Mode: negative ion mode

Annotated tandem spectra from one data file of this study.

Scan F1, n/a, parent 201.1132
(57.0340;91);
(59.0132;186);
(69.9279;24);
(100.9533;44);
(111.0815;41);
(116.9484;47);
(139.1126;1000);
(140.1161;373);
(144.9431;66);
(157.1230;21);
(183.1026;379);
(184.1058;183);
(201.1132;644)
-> The ion is C10H17O4-.
Fragment ions: 57.0340 C3H5O- | 59.0132 C2H3O2- | 111.0815 C7H11O- | 139.1126 C9H15O- | 183.1026 C10H15O3- | 201.1132 C10H17O4- precursor

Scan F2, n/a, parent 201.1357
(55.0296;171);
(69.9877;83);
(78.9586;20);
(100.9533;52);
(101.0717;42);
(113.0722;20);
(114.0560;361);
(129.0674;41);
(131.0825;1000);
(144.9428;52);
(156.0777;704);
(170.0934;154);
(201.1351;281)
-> C8H17N4O2-; most likely C8H18N4O2 as [M-H]-. No structure assigned.
Structure candidates for C8H18N4O2 [M-H]-, most likely first: 0.14 N,N-dimethylarginine, [H]N=C(NCCCC(N)C(=O)O)N(C)C | 0.86 not listed
Fragment ions: 55.0296 C2H3N2- | 101.0717 C4H9N2O- | 114.0560 C5H8NO2- | 129.0674 C5H9N2O2- | 131.0825 C5H11N2O2- | 156.0777 C6H10N3O2- | 170.0934 C7H12N3O2- | 201.1351 C8H17N4O2- precursor

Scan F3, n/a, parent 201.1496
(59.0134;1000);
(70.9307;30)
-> C11H21O3-; most likely C11H22O3 as [M-H]-. No structure assigned.
Structure candidates for C11H22O3 [M-H]-, most likely first: 0.14 3S-hydroxy-undecanoic acid, CCCCCCCCC(O)CC(=O)O | 0.86 not listed
Fragment ions: 59.0134 C2H3O2-

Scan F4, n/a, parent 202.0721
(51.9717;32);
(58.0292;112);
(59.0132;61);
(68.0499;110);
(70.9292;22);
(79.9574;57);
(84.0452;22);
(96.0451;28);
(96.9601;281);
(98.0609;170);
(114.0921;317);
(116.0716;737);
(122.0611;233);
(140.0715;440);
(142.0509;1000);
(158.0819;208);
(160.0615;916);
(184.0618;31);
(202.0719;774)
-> The ion is C8H12NO5-.
Fragment ions: 58.0292 C2H4NO- | 59.0132 C2H3O2- | 68.0499 C4H6N- | 98.0609 C5H8NO- | 114.0921 C6H12NO- | 116.0716 C5H10NO2- | 122.0611 C7H8NO- | 140.0715 C7H10NO2- | 142.0509 C6H8NO3- | 158.0819 C7H12NO3- | 160.0615 C6H10NO4- | 202.0719 C8H12NO5- precursor

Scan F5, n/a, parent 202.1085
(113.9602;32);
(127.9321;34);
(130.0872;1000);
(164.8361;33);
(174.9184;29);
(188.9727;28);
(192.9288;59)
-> C9H16NO4-; most likely C9H17NO4 as [M-H]-. No structure assigned.
Fragment ions: 130.0872 C6H12NO2-

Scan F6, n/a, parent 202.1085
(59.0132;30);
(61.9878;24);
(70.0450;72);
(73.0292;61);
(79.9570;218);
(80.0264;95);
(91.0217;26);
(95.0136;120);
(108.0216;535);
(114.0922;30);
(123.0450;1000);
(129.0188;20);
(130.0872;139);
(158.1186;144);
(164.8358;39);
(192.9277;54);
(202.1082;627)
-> The ion is C9H16NO4-.
Fragment ions: 73.0292 C3H5O2- | 95.0136 C5H3O2- | 108.0216 C6H4O2-• | 123.0450 C7H7O2- | 130.0872 C6H12NO2- | 158.1186 C8H16NO2- | 202.1082 C9H16NO4- precursor

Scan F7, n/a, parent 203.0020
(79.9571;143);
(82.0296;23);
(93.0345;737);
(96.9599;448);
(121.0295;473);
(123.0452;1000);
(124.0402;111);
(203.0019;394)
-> C7H7O5S-; most likely C7H8O5S as [M-H]-. No structure assigned. Likely class: Organic sulfuric acids and derivatives.
Structure candidates for C7H8O5S [M-H]-, most likely first: 0.09 [3-(hydroxymethyl)phenyl] hydrogen sulfate, O=S(=O)(O)Oc1cccc(CO)c1 (in silico) | 0.08 O=S(=O)(O)Oc1ccccc1CO (in silico) | 0.83 not listed
Fragment ions: 93.0345 C6H5O- | 96.9599 HO4S- | 121.0295 C7H5O2- | 123.0452 C7H7O2- | 203.0019 C7H7O5S- precursor

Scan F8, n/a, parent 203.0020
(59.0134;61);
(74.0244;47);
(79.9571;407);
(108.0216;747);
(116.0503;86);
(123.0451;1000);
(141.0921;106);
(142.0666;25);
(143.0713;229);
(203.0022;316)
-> C7H7O5S-; most likely C7H8O5S as [M-H]-. No structure assigned.
Structure candidates for C7H8O5S [M-H]-, most likely first: 0.26 2-Methoxyphenol sulfate, COc1ccccc1OS(=O)(=O)O | 0.07 3-Methoxyphenol sulfate, COc1cccc(OS(=O)(=O)O)c1 | 0.67 not listed
Fragment ions: 59.0134 C2H3O2- | 108.0216 C6H4O2-• | 123.0451 C7H7O2- | 203.0022 C7H7O5S- precursor

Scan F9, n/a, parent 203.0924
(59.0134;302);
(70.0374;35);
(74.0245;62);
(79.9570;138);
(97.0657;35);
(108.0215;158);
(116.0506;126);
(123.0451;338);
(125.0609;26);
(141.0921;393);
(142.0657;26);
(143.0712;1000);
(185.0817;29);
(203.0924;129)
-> The ion is C9H15O5-.
Fragment ions: 59.0134 C2H3O2- | 108.0215 C6H4O2-• | 123.0451 C7H7O2- | 141.0921 C8H13O2- | 143.0712 C7H11O3- | 203.0924 C9H15O5- precursor

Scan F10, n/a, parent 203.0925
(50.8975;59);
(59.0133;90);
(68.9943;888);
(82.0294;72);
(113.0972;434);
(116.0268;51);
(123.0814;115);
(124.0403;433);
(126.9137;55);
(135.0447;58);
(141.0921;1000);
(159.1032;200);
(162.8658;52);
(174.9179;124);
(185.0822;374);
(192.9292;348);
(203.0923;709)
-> C9H15O5-; most likely C9H16O5 as [M-H]-. No structure assigned.
Structure candidates for C9H16O5 [M-H]-, most likely first: 0.09 5-hydroxynonanedioic acid, O=C(O)CCCC(O)CCCC(=O)O (in silico) | 0.03 4-hydroxynonanedioic acid, O=C(O)CCCCC(O)CCC(=O)O | 0.88 not listed
Fragment ions: 59.0133 C2H3O2- | 113.0972 C7H13O- | 123.0814 C8H11O- | 135.0447 C8H7O2- | 141.0921 C8H13O2- | 159.1032 C8H15O3- | 185.0822 C9H13O4- | 203.0923 C9H15O5- precursor

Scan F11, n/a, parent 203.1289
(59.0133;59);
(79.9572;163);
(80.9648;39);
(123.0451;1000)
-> The ion is C10H19O4-.
Fragment ions: 59.0133 C2H3O2- | 123.0451 C7H7O2-

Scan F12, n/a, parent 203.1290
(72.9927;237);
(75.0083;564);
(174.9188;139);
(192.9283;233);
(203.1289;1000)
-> C10H19O4-; most likely C10H20O4 as [M-H]-. No structure assigned.
Structure candidates for C10H20O4 [M-H]-, most likely first: 0.48 2,3-dihydroxydecanoic acid, CCCCCCCC(O)C(O)C(=O)O | 0.52 not listed
Fragment ions: 72.9927 C2HO3- | 75.0083 C2H3O3- | 203.1289 C10H19O4- precursor

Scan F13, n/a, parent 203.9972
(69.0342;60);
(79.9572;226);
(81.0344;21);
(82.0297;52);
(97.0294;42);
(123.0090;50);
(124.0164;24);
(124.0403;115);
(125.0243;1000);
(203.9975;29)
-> C6H6NO5S-; most likely C6H7NO5S as [M-H]-. No structure assigned.
Fragment ions: 69.0342 C4H5O- | 82.0297 C4H4NO- | 97.0294 C5H5O2- | 124.0403 C6H6NO2- | 125.0243 C6H5O3- | 203.9975 C6H6NO5S- precursor

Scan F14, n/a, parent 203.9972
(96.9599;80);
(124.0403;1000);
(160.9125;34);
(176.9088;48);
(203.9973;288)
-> C6H6NO5S-; most likely C6H7NO5S as [M-H]-. No structure assigned.
Fragment ions: 96.9599 HO4S- | 124.0403 C6H6NO2- | 203.9973 C6H6NO5S- precursor

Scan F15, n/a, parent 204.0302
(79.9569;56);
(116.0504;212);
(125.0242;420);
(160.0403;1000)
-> C10H6NO4-; most likely C10H7NO4 as [M-H]-. No structure assigned.
Structure candidates for C10H7NO4 [M-H]-, most likely first: 0.30 xanthurenic acid, O=C(O)c1cc(O)c2cccc(O)c2n1 | 0.04 O=C(O)c1cc(=O)[nH]c2c(O)cccc12 | 0.66 not listed
Fragment ions: 116.0504 C8H6N- | 160.0403 C9H6NO2-

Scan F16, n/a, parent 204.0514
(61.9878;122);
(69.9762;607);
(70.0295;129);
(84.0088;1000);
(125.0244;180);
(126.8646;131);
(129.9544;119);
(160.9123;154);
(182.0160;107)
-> The ion is C7H10NO6-.
Fragment ions: 70.0295 C3H4NO- | 84.0088 C3H2NO2- | 125.0244 C6H5O3-

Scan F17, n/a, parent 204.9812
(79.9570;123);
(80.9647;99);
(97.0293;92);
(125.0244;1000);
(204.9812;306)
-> C6H5O6S-; most likely C6H6O6S as [M-H]-. No structure assigned.
Structure candidates for C6H6O6S [M-H]-, most likely first: 0.06 Pyrogallol-2-O-sulfate, O=S(=O)(O)Oc1c(O)cccc1O | 0.06 4-hydroxycatechol sulfate, O=S(=O)(O)Oc1cc(O)ccc1O | 0.04 Pyrogallol-1-O-sulphate, O=S(=O)(O)Oc1cccc(O)c1O | 0.04 (3,4-dihydroxyphenyl) hydrogen sulfate, O=S(=O)(O)Oc1ccc(O)c(O)c1 (in silico) | 0.80 not listed
Fragment ions: 80.9647 HO3S- | 97.0293 C5H5O2- | 125.0244 C6H5O3- | 204.9812 C6H5O6S- precursor

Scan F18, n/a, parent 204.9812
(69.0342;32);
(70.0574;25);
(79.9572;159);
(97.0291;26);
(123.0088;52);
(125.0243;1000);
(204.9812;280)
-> C6H5O6S-; most likely C6H6O6S as [M-H]-. No structure assigned.
Structure candidates for C6H6O6S [M-H]-, most likely first: 0.06 Pyrogallol-2-O-sulfate, O=S(=O)(O)Oc1c(O)cccc1O | 0.06 4-hydroxycatechol sulfate, O=S(=O)(O)Oc1cc(O)ccc1O | 0.04 Pyrogallol-1-O-sulphate, O=S(=O)(O)Oc1cccc(O)c1O | 0.04 (3,4-dihydroxyphenyl) hydrogen sulfate, O=S(=O)(O)Oc1ccc(O)c(O)c1 (in silico) | 0.80 not listed
Fragment ions: 125.0243 C6H5O3- | 204.9812 C6H5O6S- precursor

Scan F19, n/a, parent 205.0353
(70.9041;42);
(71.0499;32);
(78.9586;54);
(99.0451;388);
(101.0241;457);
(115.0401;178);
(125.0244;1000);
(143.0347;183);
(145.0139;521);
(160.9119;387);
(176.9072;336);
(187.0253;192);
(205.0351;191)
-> The ion is C7H9O7-. Likely class: Carboxylic acids and derivatives.
Fragment ions: 99.0451 C5H7O2- | 101.0241 C4H5O3- | 115.0401 C5H7O3- | 125.0244 C6H5O3- | 143.0347 C6H7O4- | 145.0139 C5H5O5- | 187.0253 C7H7O6- | 205.0351 C7H9O7- precursor

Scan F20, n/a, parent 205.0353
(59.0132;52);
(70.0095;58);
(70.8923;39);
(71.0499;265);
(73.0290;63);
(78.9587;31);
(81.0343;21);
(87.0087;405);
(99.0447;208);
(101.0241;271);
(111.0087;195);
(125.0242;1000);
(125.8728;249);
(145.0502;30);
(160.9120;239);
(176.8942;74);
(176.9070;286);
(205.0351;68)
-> C7H9O7-; most likely C7H10O7 as [M-H]-. No structure assigned.
Structure candidates for C7H10O7 [M-H]-, most likely first: 0.08 2-methylcitrate, CC(C(=O)O)C(O)(CC(=O)O)C(=O)O | 0.08 Homocitric acid, O=C(O)CCC(O)(CC(=O)O)C(=O)O | 0.06 2-methylisocitrate, CC(O)(C(=O)O)C(CC(=O)O)C(=O)O | 0.03 3-(carboxymethyl)-3-hydroxypentanedioic acid, O=C(O)CC(O)(CC(=O)O)CC(=O)O | 0.75 not listed
Fragment ions: 59.0132 C2H3O2- | 71.0499 C4H7O- | 73.0290 C3H5O2- | 87.0087 C3H3O3- | 99.0447 C5H7O2- | 101.0241 C4H5O3- | 111.0087 C5H3O3- | 125.0242 C6H5O3- | 205.0351 C7H9O7- precursor

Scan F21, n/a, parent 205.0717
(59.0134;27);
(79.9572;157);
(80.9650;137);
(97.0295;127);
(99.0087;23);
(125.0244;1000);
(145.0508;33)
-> C8H13O6-; most likely C8H14O6 as [M-H]-. No structure assigned.
Structure candidates for C8H14O6 [M-H]-, most likely first: 0.32 3,6-dihydroxyoctanedioic acid, O=C(O)CC(O)CCC(O)CC(=O)O | 0.68 not listed
Fragment ions: 97.0295 C5H5O2- | 125.0244 C6H5O3-

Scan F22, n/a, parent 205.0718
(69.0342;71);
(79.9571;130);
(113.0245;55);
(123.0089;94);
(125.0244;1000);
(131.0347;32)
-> C8H13O6-; most likely C8H14O6 as [M-H]-. No structure assigned.
Structure candidates for C8H14O6 [M-H]-, most likely first: 0.06 O=C(O)CCCC(=O)OC(CO)CO (in silico) | 0.05 5-(2,3-dihydroxypropoxy)-5-oxopentanoic acid, O=C(O)CCCC(=O)OCC(O)CO (in silico) | 0.89 not listed
Fragment ions: 69.0342 C4H5O- | 113.0245 C5H5O3- | 125.0244 C6H5O3-

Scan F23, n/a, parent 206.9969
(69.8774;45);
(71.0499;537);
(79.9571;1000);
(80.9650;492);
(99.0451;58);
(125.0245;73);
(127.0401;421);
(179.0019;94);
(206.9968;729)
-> C6H7O6S-; most likely C6H8O6S as [M-H]-. No structure assigned.
Structure candidates for C6H8O6S [M-H]-, most likely first: 0.34 furaneol sulfate, CC1=C(OS(=O)(=O)O)C(=O)C(C)O1 | 0.05 4.5-Dimethyl-3-hydroxy-2,5-dihydrofuran-2-one sulfate, CC1=C(OS(=O)(=O)O)C(=O)OC1C | 0.61 not listed
Fragment ions: 71.0499 C4H7O- | 80.9650 HO3S- | 99.0451 C5H7O2- | 125.0245 C6H5O3- | 127.0401 C6H7O3- | 179.0019 C5H7O5S- | 206.9968 C6H7O6S- precursor

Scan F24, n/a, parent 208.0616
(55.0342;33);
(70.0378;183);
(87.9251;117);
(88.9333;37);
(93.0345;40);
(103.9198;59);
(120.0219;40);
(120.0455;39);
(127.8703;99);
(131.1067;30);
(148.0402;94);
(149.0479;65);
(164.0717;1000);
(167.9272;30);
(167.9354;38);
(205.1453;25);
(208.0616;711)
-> C10H10NO4-; most likely C10H11NO4 as [M-H]-. No structure assigned.
Structure candidates for C10H11NO4 [M-H]-, most likely first: 0.16 COc1ccc(C(=O)NCC(=O)O)cc1 | 0.84 not listed
Fragment ions: 148.0402 C8H6NO2- | 164.0717 C9H10NO2- | 208.0616 C10H10NO4- precursor

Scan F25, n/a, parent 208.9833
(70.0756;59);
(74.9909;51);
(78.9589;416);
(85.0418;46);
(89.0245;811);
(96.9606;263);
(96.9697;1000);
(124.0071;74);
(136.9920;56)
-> No confident match or formula.
